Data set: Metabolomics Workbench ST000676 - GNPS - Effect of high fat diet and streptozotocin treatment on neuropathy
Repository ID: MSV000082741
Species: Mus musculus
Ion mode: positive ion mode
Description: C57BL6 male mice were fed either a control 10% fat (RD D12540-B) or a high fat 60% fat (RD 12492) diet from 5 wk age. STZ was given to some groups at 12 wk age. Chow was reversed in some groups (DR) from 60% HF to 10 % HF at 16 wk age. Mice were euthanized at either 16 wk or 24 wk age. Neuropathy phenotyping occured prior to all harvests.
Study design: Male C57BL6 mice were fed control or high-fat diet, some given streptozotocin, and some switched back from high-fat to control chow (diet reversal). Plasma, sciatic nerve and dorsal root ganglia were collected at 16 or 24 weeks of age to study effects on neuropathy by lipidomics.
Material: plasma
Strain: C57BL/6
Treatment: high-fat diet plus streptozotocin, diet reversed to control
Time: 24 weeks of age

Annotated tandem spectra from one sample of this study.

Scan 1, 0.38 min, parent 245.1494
61.042 17
69.071 29 C5H9+
80.948 50
104.992 37
111.115 19
112.896 9
139.111 75 C9H15O+
156.138 18 C9H18NO+ (C2H3NO3 lost)
157.122 20 C9H17O2+ (C2H4N2O2 lost)
162.950 12
186.995 17
199.143 18 C10H19N2O2+ (CH2O2 lost)
227.139 38 C11H19N2O3+ (H2O lost)
245.149 100 precursor
ID: Likely formula C11H20N2O4 ([M+H]+, ion C11H21N2O4+). Confidence 0.92.
Chance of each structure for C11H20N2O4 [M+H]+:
  2-(carbamoylcarbamoyl)-2-ethyl-3-methylhexanoic acid, CCCC(C)C(CC)(C(=O)O)C(=O)NC(N)=O 0.39
  other 0.61

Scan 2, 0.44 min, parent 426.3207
159.116 5 C12H15+
199.147 3 C15H19+
213.163 5 C16H21+
245.153 4
319.241 6
337.251 15 C24H33O+ (H11NO4 lost)
355.262 100 C24H35O2+ (H9NO3 lost)
373.273 53 C24H37O3+ (2 H2O + NH3 lost)
391.284 26 C24H39O4+ (H2O + NH3 lost)
409.288 3
426.320 17 precursor
ID: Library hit: cholic acid; C24H40O5; [M+NH4]+; CC(CCC(=O)O)C1CCC2C3C(O)CC4CC(O)CCC4(C)C3CC(O)C12C. Belongs to Steroids and steroid derivatives.

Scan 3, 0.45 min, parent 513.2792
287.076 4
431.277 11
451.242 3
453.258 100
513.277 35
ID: No confident match or formula.
